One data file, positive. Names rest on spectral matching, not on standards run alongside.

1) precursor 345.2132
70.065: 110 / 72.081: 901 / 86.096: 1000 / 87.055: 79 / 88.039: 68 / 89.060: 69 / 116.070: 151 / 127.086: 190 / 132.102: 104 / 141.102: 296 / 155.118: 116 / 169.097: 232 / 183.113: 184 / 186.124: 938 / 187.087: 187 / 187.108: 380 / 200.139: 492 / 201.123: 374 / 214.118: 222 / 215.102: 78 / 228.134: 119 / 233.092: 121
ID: Ion C15H29N4O5+, likely [M+H]+ of C15H28N4O5; structure open. Eluted at 1.6 min.
Peak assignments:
- m/z 228.134 C10H18N3O3+
- m/z 215.102 C9H15N2O4+
- m/z 214.118 C9H16N3O3+
- m/z 201.123 C9H17N2O3+
- m/z 200.139 C9H18N3O2+
- m/z 187.108 C8H15N2O3+
- m/z 187.087 C11H11N2O+
- m/z 186.124 C8H16N3O2+
- m/z 183.113 C9H15N2O2+
- m/z 169.097 C8H13N2O2+
- m/z 155.118 C8H15N2O+
- m/z 141.102 C7H13N2O+
- m/z 132.102 C6H14NO2+
- m/z 127.086 C6H11N2O+
- m/z 116.070 C5H10NO2+
- m/z 89.060 C4H9O2+
- m/z 88.039 C3H6NO2+
- m/z 87.055 C3H7N2O+
- m/z 86.096 C5H12N+
- m/z 72.081 C4H10N+
- m/z 70.065 C4H8N+

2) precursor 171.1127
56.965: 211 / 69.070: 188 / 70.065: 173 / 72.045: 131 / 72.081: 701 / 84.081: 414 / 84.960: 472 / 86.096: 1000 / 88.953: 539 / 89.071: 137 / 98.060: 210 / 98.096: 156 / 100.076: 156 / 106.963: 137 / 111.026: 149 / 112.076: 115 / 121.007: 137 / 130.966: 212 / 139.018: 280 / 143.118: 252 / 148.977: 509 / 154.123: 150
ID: Ion formula C8H15N2O2+; adduct and structure open. Eluted at 1.6 min.
Peak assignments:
- m/z 143.118 C7H15N2O+
- m/z 112.076 C6H10NO+
- m/z 100.076 C5H10NO+
- m/z 98.096 C6H12N+
- m/z 98.060 C5H8NO+
- m/z 89.071 C3H9N2O+
- m/z 86.096 C5H12N+
- m/z 84.081 C5H10N+
- m/z 72.081 C4H10N+
- m/z 72.045 C3H6NO+
- m/z 70.065 C4H8N+
- m/z 69.070 C5H9+
Candidates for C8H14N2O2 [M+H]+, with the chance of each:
- 2-methyl-5-propan-2-yl-2,5-dihydropyrazine-3,6-diol, CC1N=C(O)C(C(C)C)N=C1O, p=0.15
- something else, p=0.85

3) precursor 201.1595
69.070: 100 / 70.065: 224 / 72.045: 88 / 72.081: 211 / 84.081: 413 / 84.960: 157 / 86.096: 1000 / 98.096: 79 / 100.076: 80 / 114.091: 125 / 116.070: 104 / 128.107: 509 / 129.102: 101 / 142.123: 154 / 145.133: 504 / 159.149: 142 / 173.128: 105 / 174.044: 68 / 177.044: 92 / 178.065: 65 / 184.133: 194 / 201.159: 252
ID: Ion formula C10H21N2O2+; adduct and structure open. Likely class: Carboxylic acids and derivatives. Eluted at 1.5 min.
Peak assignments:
- m/z 201.159 C10H21N2O2+ (precursor)
- m/z 184.133 C10H18NO2+
- m/z 173.128 C8H17N2O2+
- m/z 159.149 C8H19N2O+
- m/z 145.133 C7H17N2O+
- m/z 142.123 C8H16NO+
- m/z 129.102 C6H13N2O+
- m/z 128.107 C7H14NO+
- m/z 116.070 C5H10NO2+
- m/z 114.091 C6H12NO+
- m/z 100.076 C5H10NO+
- m/z 98.096 C6H12N+
- m/z 86.096 C5H12N+
- m/z 84.081 C5H10N+
- m/z 72.081 C4H10N+
- m/z 72.045 C3H6NO+
- m/z 70.065 C4H8N+
- m/z 69.070 C5H9+

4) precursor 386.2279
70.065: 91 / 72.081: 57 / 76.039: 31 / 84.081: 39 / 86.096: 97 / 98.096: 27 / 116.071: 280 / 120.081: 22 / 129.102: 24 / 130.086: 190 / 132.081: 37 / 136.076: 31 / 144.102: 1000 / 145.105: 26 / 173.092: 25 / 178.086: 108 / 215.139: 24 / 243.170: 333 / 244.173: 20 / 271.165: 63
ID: Ion C18H32N3O6+, likely [M+H]+ of C18H31N3O6; structure open. Eluted at 1.5 min.
Peak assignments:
- m/z 271.165 C13H23N2O4+
- m/z 243.170 C12H23N2O3+
- m/z 178.086 C10H12NO2+
- m/z 144.102 C7H14NO2+
- m/z 130.086 C6H12NO2+
- m/z 116.071 C5H10NO2+
- m/z 86.096 C5H12N+
- m/z 72.081 C4H10N+
- m/z 70.065 C4H8N+

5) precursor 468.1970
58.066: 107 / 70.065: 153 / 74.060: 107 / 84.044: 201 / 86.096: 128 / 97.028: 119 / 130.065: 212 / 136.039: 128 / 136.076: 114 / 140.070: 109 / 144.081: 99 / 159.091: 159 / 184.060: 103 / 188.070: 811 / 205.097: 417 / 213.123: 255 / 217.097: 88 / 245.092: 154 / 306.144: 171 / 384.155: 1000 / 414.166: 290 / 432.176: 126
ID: Ion C21H30N3O9+, likely [M+H]+ of C21H29N3O9; structure open. Eluted at 1.5 min.
Peak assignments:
- m/z 432.176 C21H26N3O7+
- m/z 414.166 C21H24N3O6+
- m/z 384.155 C20H22N3O5+
- m/z 306.144 C15H20N3O4+
- m/z 245.092 C13H13N2O3+
- m/z 217.097 C12H13N2O2+
- m/z 213.123 C10H17N2O3+
- m/z 205.097 C11H13N2O2+
- m/z 188.070 C11H10NO2+
- m/z 184.060 C8H10NO4+
- m/z 159.091 C10H11N2+
- m/z 144.081 C10H10N+
- m/z 140.070 C7H10NO2+
- m/z 136.076 C8H10NO+
- m/z 136.039 C7H6NO2+
- m/z 130.065 C9H8N+
- m/z 97.028 C5H5O2+
- m/z 86.096 C5H12N+
- m/z 84.044 C4H6NO+
- m/z 74.060 C3H8NO+
- m/z 70.065 C4H8N+
- m/z 58.066 C3H8N+
Candidates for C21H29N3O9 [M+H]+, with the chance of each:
- CC(O)C(NCC(=O)C(O)C(O)C(O)CO)C(=O)NC(Cc1c[nH]c2ccccc12)C(=O)O (in silico), p=0.15
- something else, p=0.85

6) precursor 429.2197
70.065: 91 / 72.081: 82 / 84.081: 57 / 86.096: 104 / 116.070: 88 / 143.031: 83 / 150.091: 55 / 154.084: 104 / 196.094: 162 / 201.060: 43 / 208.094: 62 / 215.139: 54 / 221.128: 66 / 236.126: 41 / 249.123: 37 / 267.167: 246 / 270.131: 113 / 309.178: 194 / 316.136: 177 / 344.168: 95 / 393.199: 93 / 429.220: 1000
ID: Ion C18H34N2NaO8+, likely [M+Na]+ of C18H34N2O8; structure open. Likely class: Carboxylic acids and derivatives. Eluted at 1.7 min.
Peak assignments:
- m/z 429.220 C18H34N2NaO8+ (precursor)
- m/z 344.168 C14H27NNaO7+
- m/z 316.136 C12H23NNaO7+
- m/z 309.178 C14H26N2NaO4+
- m/z 270.131 C11H21NNaO5+
- m/z 267.167 C12H24N2NaO3+
- m/z 236.126 C11H19NNaO3+
- m/z 221.128 C12H17N2O2+
- m/z 215.139 C10H19N2O3+
- m/z 208.094 C9H15NNaO3+
- m/z 201.060 C5H13O8+
- m/z 196.094 C8H15NNaO3+
- m/z 154.084 C6H13NNaO2+
- m/z 150.091 C9H12NO+
- m/z 143.031 C4H8NaO4+
- m/z 116.070 C5H10NO2+
- m/z 86.096 C5H12N+
- m/z 84.081 C5H10N+
- m/z 72.081 C4H10N+
- m/z 70.065 C4H8N+

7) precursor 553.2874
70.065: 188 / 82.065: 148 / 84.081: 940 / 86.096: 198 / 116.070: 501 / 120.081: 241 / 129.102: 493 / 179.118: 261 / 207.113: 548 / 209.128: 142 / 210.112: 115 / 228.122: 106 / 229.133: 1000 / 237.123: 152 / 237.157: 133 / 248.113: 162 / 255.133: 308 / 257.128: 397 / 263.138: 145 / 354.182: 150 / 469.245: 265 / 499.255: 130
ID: Ion C26H41N4O9+, likely [M+H]+ of C26H40N4O9; structure open. Eluted at 1.9 min.
Peak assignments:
- m/z 499.255 C26H35N4O6+
- m/z 469.245 C25H33N4O5+
- m/z 354.182 C22H26O4+•
- m/z 263.138 C14H19N2O3+
- m/z 257.128 C15H17N2O2+
- m/z 255.133 C12H19N2O4+
- m/z 248.113 C10H18NO6+
- m/z 237.123 C12H17N2O3+
- m/z 229.133 C14H17N2O+
- m/z 228.122 C11H18NO4+
- m/z 210.112 C11H16NO3+
- m/z 209.128 C11H17N2O2+
- m/z 207.113 C11H15N2O2+
- m/z 179.118 C10H15N2O+
- m/z 129.102 C6H13N2O+
- m/z 120.081 C8H10N+
- m/z 116.070 C5H10NO2+
- m/z 86.096 C5H12N+
- m/z 84.081 C5H10N+
- m/z 82.065 C5H8N+
- m/z 70.065 C4H8N+
Candidates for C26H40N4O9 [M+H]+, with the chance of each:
- NCCCCC(NCC(=O)C(O)C(O)C(O)CO)C(=O)NC(Cc1ccccc1)C(=O)N1CCCC1C(=O)O (in silico), p=0.13
- NC(CCCCNCC(=O)C(O)C(O)C(O)CO)C(=O)NC(Cc1ccccc1)C(=O)N1CCCC1C(=O)O (in silico), p=0.03
- something else, p=0.84

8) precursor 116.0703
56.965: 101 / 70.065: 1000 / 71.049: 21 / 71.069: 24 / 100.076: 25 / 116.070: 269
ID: Ion formula C5H10NO2+; adduct and structure open. Possibly formed in the source. Possibly an in-source product of scan 7. Eluted at 1.9 min.
Peak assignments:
- m/z 116.070 C5H10NO2+ (precursor)
- m/z 70.065 C4H8N+

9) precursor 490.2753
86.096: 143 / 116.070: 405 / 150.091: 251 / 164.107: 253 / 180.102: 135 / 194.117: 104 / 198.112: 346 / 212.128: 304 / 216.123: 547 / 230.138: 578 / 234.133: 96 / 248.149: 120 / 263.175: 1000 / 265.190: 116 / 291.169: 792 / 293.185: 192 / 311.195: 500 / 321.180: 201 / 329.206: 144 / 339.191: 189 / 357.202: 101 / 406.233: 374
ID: Ion C22H40N3O9+, likely [M+H]+ of C22H39N3O9; structure open. Eluted at 1.8 min.
Peak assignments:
- m/z 406.233 C21H32N3O5+
- m/z 357.202 C17H29N2O6+
- m/z 339.191 C17H27N2O5+
- m/z 329.206 C16H29N2O5+
- m/z 311.195 C16H27N2O4+
- m/z 293.185 C16H25N2O3+
- m/z 265.190 C15H25N2O2+
- m/z 263.175 C15H23N2O2+
- m/z 248.149 C11H22NO5+
- m/z 234.133 C10H20NO5+
- m/z 230.138 C11H20NO4+
- m/z 216.123 C10H18NO4+
- m/z 212.128 C11H18NO3+
- m/z 198.112 C10H16NO3+
- m/z 194.117 C11H16NO2+
- m/z 180.102 C10H14NO2+
- m/z 164.107 C10H14NO+
- m/z 150.091 C9H12NO+
- m/z 116.070 C5H10NO2+
- m/z 86.096 C5H12N+

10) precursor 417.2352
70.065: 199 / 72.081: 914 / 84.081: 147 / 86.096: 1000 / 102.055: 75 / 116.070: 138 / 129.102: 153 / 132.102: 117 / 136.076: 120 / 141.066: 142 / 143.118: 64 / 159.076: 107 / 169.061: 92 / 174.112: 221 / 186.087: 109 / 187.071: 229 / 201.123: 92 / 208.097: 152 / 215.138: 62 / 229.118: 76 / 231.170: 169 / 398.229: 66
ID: Ion C18H33N4O7+, likely [M+H]+ of C18H32N4O7; structure open. Eluted at 1.7 min.
Peak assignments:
- m/z 231.170 C11H23N2O3+
- m/z 229.118 C10H17N2O4+
- m/z 215.138 C10H19N2O3+
- m/z 208.097 C11H14NO3+
- m/z 201.123 C9H17N2O3+
- m/z 187.071 C7H11N2O4+
- m/z 186.087 C7H12N3O3+
- m/z 174.112 C8H16NO3+
- m/z 169.061 C7H9N2O3+
- m/z 159.076 C6H11N2O3+
- m/z 143.118 C7H15N2O+
- m/z 141.066 C6H9N2O2+
- m/z 136.076 C8H10NO+
- m/z 132.102 C6H14NO2+
- m/z 129.102 C6H13N2O+
- m/z 116.070 C5H10NO2+
- m/z 102.055 C4H8NO2+
- m/z 86.096 C5H12N+
- m/z 84.081 C5H10N+
- m/z 72.081 C4H10N+
- m/z 70.065 C4H8N+

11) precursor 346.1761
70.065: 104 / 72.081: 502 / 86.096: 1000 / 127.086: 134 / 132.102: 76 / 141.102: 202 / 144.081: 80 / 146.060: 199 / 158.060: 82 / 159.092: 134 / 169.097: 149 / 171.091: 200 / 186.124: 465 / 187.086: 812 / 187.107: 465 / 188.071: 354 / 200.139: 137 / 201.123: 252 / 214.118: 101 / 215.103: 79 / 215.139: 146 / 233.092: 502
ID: Ion C18H24N3O4+, likely [M+H]+ of C18H23N3O4; structure open. Eluted at 1.4 min.
Peak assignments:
- m/z 233.092 C12H13N2O3+
- m/z 215.139 C10H19N2O3+
- m/z 215.103 C9H15N2O4+
- m/z 214.118 C9H16N3O3+
- m/z 201.123 C9H17N2O3+
- m/z 200.139 C9H18N3O2+
- m/z 188.071 C11H10NO2+
- m/z 187.107 C8H15N2O3+
- m/z 187.086 C11H11N2O+
- m/z 186.124 C8H16N3O2+
- m/z 171.091 C11H11N2+
- m/z 169.097 C8H13N2O2+
- m/z 159.092 C10H11N2+
- m/z 158.060 C10H8NO+
- m/z 146.060 C9H8NO+
- m/z 144.081 C10H10N+
- m/z 141.102 C7H13N2O+
- m/z 132.102 C6H14NO2+
- m/z 127.086 C6H11N2O+
- m/z 86.096 C5H12N+
- m/z 72.081 C4H10N+
- m/z 70.065 C4H8N+

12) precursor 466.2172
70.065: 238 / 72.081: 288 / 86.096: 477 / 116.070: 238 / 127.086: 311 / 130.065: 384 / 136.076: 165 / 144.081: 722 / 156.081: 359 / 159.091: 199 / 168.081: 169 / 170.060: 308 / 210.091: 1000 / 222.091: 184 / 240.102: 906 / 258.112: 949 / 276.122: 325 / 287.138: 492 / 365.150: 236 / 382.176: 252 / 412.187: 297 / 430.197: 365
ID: Ion C22H32N3O8+, likely [M+H]+ of C22H31N3O8; structure open. Eluted at 1.9 min.
Peak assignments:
- m/z 430.197 C22H28N3O6+
- m/z 412.187 C22H26N3O5+
- m/z 382.176 C21H24N3O4+
- m/z 365.150 C21H21N2O4+
- m/z 287.138 C16H19N2O3+
- m/z 276.122 C15H18NO4+
- m/z 258.112 C15H16NO3+
- m/z 240.102 C15H14NO2+
- m/z 222.091 C15H12NO+
- m/z 210.091 C14H12NO+
- m/z 170.060 C11H8NO+
- m/z 168.081 C12H10N+
- m/z 159.091 C10H11N2+
- m/z 156.081 C11H10N+
- m/z 144.081 C10H10N+
- m/z 136.076 C8H10NO+
- m/z 130.065 C9H8N+
- m/z 127.086 C6H11N2O+
- m/z 116.070 C5H10NO2+
- m/z 86.096 C5H12N+
- m/z 72.081 C4H10N+
- m/z 70.065 C4H8N+

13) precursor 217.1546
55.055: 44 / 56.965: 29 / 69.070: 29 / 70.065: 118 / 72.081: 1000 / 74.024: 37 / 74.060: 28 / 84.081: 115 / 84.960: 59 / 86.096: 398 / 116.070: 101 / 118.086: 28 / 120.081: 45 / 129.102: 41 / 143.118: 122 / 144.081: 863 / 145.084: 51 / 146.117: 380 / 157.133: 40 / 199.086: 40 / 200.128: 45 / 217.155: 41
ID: Ion C10H21N2O3+, likely [M+H]+ of C10H20N2O3; structure open. Eluted at 1.4 min.
Peak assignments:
- m/z 217.155 C10H21N2O3+ (precursor)
- m/z 200.128 C10H18NO3+
- m/z 157.133 C8H17N2O+
- m/z 146.117 C7H16NO2+
- m/z 143.118 C7H15N2O+
- m/z 129.102 C6H13N2O+
- m/z 120.081 C8H10N+
- m/z 116.070 C5H10NO2+
- m/z 86.096 C5H12N+
- m/z 84.081 C5H10N+
- m/z 72.081 C4H10N+
- m/z 70.065 C4H8N+
- m/z 55.055 C4H7+

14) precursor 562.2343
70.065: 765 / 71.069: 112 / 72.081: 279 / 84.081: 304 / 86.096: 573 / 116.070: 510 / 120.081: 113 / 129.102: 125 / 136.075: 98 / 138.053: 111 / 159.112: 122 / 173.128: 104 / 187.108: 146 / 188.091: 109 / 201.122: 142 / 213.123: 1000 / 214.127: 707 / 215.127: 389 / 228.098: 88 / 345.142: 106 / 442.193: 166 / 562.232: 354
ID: Ion C25H37N3NaO10+, likely [M+Na]+ of C25H37N3O10; structure open. Likely class: Carboxylic acids and derivatives. Eluted at 1.6 min.
Peak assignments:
- m/z 562.232 C25H37N3NaO10+ (precursor)
- m/z 442.193 C21H29N3NaO6+
- m/z 345.142 C16H22N2NaO5+
- m/z 215.127 C11H19O4+
- m/z 213.123 C10H17N2O3+
- m/z 201.122 C7H18N2NaO3+
- m/z 188.091 C8H14NO4+
- m/z 187.108 C8H15N2O3+
- m/z 173.128 C8H17N2O2+
- m/z 159.112 C7H15N2O2+
- m/z 138.053 C5H9NNaO2+
- m/z 136.075 C8H10NO+
- m/z 129.102 C6H13N2O+
- m/z 120.081 C8H10N+
- m/z 116.070 C5H10NO2+
- m/z 86.096 C5H12N+
- m/z 84.081 C5H10N+
- m/z 72.081 C4H10N+
- m/z 70.065 C4H8N+
Candidates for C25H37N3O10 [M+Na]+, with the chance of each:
- CC(C)C(NCC(=O)C(O)C(O)C(O)CO)C(=O)NC(Cc1ccc(O)cc1)C(=O)N1CCCC1C(=O)O (in silico), p=0.11
- something else, p=0.89

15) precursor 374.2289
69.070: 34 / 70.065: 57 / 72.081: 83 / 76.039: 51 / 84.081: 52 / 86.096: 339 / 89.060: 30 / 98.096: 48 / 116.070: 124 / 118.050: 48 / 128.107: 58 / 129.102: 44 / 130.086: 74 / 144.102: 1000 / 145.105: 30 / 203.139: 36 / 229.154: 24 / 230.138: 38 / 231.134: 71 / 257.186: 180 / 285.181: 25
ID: Ion C17H32N3O6+, likely [M+H]+ of C17H31N3O6; structure open. Eluted at 1.5 min.
Peak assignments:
- m/z 257.186 C13H25N2O3+
- m/z 231.134 C10H19N2O4+
- m/z 144.102 C7H14NO2+
- m/z 130.086 C6H12NO2+
- m/z 129.102 C6H13N2O+
- m/z 128.107 C7H14NO+
- m/z 118.050 C4H8NO3+
- m/z 116.070 C5H10NO2+
- m/z 98.096 C6H12N+
- m/z 86.096 C5H12N+
- m/z 84.081 C5H10N+
- m/z 76.039 C2H6NO2+
- m/z 72.081 C4H10N+
- m/z 70.065 C4H8N+

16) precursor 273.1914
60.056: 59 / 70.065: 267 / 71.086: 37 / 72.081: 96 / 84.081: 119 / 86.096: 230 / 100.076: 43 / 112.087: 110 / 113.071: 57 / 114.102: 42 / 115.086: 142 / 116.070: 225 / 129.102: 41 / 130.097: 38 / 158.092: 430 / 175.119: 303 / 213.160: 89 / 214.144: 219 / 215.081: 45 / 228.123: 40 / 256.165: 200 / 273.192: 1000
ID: Formula C12H24N4O3, ion [M+H]+. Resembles Arg-C6:0 (CCCCCC(=O)NC(CCCNC(=N)N)C(=O)O) but not peak for peak; possibly an isomer. Eluted at 1.8 min.
Peak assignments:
- m/z 273.192 C12H25N4O3+ (precursor)
- m/z 256.165 C12H22N3O3+
- m/z 214.144 C11H20NO3+
- m/z 213.160 C11H21N2O2+
- m/z 175.119 C6H15N4O2+
- m/z 158.092 C6H12N3O2+
- m/z 130.097 C5H12N3O+
- m/z 116.070 C5H10NO2+
- m/z 115.086 C5H11N2O+
- m/z 114.102 C5H12N3+
- m/z 113.071 C5H9N2O+
- m/z 112.087 C5H10N3+
- m/z 72.081 C4H10N+
- m/z 71.086 C5H11+
- m/z 70.065 C4H8N+

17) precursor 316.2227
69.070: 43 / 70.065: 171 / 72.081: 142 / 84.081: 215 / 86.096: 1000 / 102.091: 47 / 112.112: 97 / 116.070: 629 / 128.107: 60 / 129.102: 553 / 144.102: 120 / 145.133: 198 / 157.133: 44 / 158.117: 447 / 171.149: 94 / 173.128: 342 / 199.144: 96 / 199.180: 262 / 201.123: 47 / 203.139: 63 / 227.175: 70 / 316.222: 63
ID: Ion C15H30N3O4+, likely [M+H]+ of C15H29N3O4; structure open. Eluted at 1.9 min.
Peak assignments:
- m/z 316.222 C15H30N3O4+ (precursor)
- m/z 227.175 C12H23N2O2+
- m/z 203.139 C9H19N2O3+
- m/z 201.123 C9H17N2O3+
- m/z 199.180 C11H23N2O+
- m/z 199.144 C10H19N2O2+
- m/z 173.128 C8H17N2O2+
- m/z 171.149 C9H19N2O+
- m/z 158.117 C8H16NO2+
- m/z 157.133 C8H17N2O+
- m/z 145.133 C7H17N2O+
- m/z 144.102 C7H14NO2+
- m/z 129.102 C6H13N2O+
- m/z 128.107 C7H14NO+
- m/z 116.070 C5H10NO2+
- m/z 112.112 C7H14N+
- m/z 102.091 C5H12NO+
- m/z 86.096 C5H12N+
- m/z 84.081 C5H10N+
- m/z 72.081 C4H10N+
- m/z 70.065 C4H8N+
- m/z 69.070 C5H9+
Candidates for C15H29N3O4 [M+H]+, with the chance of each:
- Leu-Leu-Ala, CC(C)CC(N)C(=O)NC(CC(C)C)C(=O)NC(C)C(=O)O, p=0.13
- Leu-Ile-Ala, CCC(C)C(NC(=O)C(N)CC(C)C)C(=O)NC(C)C(=O)O, p=0.06
- Ile-Leu-Ala, CCC(C)C(N)C(=O)NC(CC(C)C)C(=O)NC(C)C(=O)O, p=0.05
- Ile-Ile-Ala, CCC(C)C(N)C(=O)NC(C(=O)NC(C)C(=O)O)C(C)CC, p=0.04
- something else, p=0.72

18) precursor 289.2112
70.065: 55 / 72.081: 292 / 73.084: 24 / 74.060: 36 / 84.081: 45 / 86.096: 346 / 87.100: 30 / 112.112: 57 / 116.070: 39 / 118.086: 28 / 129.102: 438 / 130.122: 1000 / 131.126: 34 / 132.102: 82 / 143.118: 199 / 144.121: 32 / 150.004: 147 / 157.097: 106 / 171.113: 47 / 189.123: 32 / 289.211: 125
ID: Best ion formula, uncertain: C14H29N2O4+. Eluted at 1.9 min.
Peak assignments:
- m/z 289.211 C14H29N2O4+ (precursor)
- m/z 171.113 C8H15N2O2+
- m/z 157.097 C7H13N2O2+
- m/z 143.118 C7H15N2O+
- m/z 132.102 C6H14NO2+
- m/z 130.122 C7H16NO+
- m/z 129.102 C6H13N2O+
- m/z 112.112 C7H14N+
- m/z 86.096 C5H12N+
- m/z 84.081 C5H10N+
- m/z 72.081 C4H10N+
- m/z 70.065 C4H8N+

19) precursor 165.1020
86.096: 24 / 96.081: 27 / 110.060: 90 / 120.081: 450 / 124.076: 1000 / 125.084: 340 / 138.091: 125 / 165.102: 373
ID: Ion formula C9H13N2O+; adduct and structure open. Eluted at 1.8 min.
Peak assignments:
- m/z 165.102 C9H13N2O+ (precursor)
- m/z 138.091 C8H12NO+
- m/z 124.076 C7H10NO+
- m/z 120.081 C8H10N+
- m/z 110.060 C6H8NO+

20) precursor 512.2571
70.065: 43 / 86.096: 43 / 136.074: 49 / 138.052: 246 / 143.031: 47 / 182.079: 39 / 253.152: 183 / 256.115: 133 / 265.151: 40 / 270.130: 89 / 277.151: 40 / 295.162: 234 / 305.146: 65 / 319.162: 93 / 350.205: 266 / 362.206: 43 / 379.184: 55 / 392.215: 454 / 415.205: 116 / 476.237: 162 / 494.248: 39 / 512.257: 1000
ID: Ion C22H39N3NaO9+, likely [M+Na]+ of C22H39N3O9; structure open. Eluted at 1.8 min.
Peak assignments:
- m/z 512.257 C22H39N3NaO9+ (precursor)
- m/z 494.248 C22H37N3NaO8+
- m/z 415.205 C17H32N2NaO8+
- m/z 392.215 C18H31N3NaO5+
- m/z 350.205 C16H29N3NaO4+
- m/z 319.162 C15H24N2NaO4+
- m/z 305.146 C14H22N2NaO4+
- m/z 295.162 C13H24N2NaO4+
- m/z 277.151 C13H22N2NaO3+
- m/z 265.151 C12H22N2NaO3+
- m/z 253.152 C11H22N2NaO3+
- m/z 182.079 C7H13NNaO3+
- m/z 143.031 C4H8NaO4+
- m/z 138.052 C5H9NNaO2+
- m/z 136.074 C6H11NNaO+
- m/z 86.096 C5H12N+
- m/z 70.065 C4H8N+

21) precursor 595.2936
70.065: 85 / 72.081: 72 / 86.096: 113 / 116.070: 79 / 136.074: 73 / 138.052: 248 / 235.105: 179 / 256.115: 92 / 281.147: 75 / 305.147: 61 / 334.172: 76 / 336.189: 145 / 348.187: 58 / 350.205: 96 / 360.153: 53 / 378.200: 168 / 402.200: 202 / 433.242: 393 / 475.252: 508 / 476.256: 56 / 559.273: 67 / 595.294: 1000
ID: Ion C26H44N4NaO10+, likely [M+Na]+ of C26H44N4O10; structure open. Eluted at 1.6 min.
Peak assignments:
- m/z 595.294 C26H44N4NaO10+ (precursor)
- m/z 433.242 C20H34N4NaO5+
- m/z 402.200 C19H29N3NaO5+
- m/z 378.200 C17H29N3NaO5+
- m/z 360.153 C16H23N3NaO5+
- m/z 350.205 C16H29N3NaO4+
- m/z 336.189 C15H27N3NaO4+
- m/z 334.172 C15H25N3NaO4+
- m/z 281.147 C12H22N2NaO4+
- m/z 235.105 C10H16N2NaO3+
- m/z 138.052 C5H9NNaO2+
- m/z 136.074 C6H8N4+•
- m/z 116.070 C5H10NO2+
- m/z 86.096 C5H12N+
- m/z 72.081 C4H10N+
- m/z 70.065 C4H8N+

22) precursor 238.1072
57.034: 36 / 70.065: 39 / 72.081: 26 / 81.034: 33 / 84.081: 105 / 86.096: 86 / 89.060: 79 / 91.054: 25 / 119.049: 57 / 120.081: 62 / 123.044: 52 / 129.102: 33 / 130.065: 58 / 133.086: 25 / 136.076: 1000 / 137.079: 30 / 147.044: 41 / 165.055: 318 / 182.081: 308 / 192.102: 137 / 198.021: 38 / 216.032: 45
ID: [M+H]+ of C12H15NO4; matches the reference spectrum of CCC(=O)NC(Cc1ccc(O)cc1)C(=O)O. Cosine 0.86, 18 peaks. Eluted at 1.7 min.
Peak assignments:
- m/z 192.102 C11H14NO2+
- m/z 182.081 C9H12NO3+
- m/z 165.055 C9H9O3+
- m/z 147.044 C9H7O2+
- m/z 136.076 C8H10NO+ tyrosine immonium
- m/z 133.086 C6H13O3+
- m/z 123.044 C7H7O2+
- m/z 119.049 C8H7O+
- m/z 91.054 C7H7+ benzyl/tropylium
- m/z 89.060 C4H9O2+
- m/z 86.096 C5H12N+
- m/z 72.081 C4H10N+
- m/z 57.034 C3H5O+

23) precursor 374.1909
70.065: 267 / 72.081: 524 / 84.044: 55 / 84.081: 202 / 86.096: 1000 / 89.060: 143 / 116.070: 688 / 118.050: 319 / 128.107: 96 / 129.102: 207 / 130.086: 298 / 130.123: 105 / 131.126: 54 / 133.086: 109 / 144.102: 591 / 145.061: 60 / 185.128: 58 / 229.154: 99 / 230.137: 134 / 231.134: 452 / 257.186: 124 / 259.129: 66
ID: Ion C16H28N3O7+, likely [M+H]+ of C16H27N3O7; structure open. Likely class: Carboxylic acids and derivatives. Eluted at 1.6 min.
Peak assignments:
- m/z 259.129 C11H19N2O5+
- m/z 257.186 C13H25N2O3+
- m/z 231.134 C10H19N2O4+
- m/z 230.137 C11H20NO4+
- m/z 229.154 C11H21N2O3+
- m/z 185.128 C9H17N2O2+
- m/z 145.061 C5H9N2O3+
- m/z 144.102 C7H14NO2+
- m/z 133.086 C6H13O3+
- m/z 130.123 C7H16NO+
- m/z 130.086 C6H12NO2+
- m/z 129.102 C6H13N2O+
- m/z 128.107 C7H14NO+
- m/z 118.050 C4H8NO3+
- m/z 116.070 C5H10NO2+
- m/z 89.060 C4H9O2+
- m/z 86.096 C5H12N+
- m/z 84.081 C5H10N+
- m/z 84.044 C4H6NO+
- m/z 72.081 C4H10N+
- m/z 70.065 C4H8N+

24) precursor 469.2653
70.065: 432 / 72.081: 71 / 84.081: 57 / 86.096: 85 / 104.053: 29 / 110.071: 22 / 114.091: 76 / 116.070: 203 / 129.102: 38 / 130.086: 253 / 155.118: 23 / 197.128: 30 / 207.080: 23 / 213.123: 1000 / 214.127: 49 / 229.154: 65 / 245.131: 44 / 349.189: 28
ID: Ion formula C22H37N4O7+; adduct and structure open. Eluted at 1.9 min.
Peak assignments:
- m/z 245.131 C19H17+
- m/z 229.154 C11H21N2O3+
- m/z 213.123 C10H17N2O3+
- m/z 130.086 C6H12NO2+
- m/z 116.070 C5H10NO2+
- m/z 114.091 C6H12NO+
- m/z 86.096 C5H12N+
- m/z 84.081 C5H10N+
- m/z 72.081 C4H10N+
- m/z 70.065 C4H8N+

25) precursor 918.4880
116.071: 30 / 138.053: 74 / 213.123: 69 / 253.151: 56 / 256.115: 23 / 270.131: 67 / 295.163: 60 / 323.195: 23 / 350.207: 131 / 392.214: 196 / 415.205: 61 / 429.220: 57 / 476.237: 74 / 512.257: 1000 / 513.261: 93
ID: No annotation. Eluted at 1.8 min.

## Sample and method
Sample origin: Homo sapiens
Instrument: Q Exactive
Study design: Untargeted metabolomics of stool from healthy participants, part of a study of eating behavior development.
Method: C18 RP-UHPLC, Q Exactive, positive mode
Clinical group: healthy
Extract: ethanol-water (9:1)
Material: stool
Dataset: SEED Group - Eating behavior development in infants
Keywords: Metabolomics
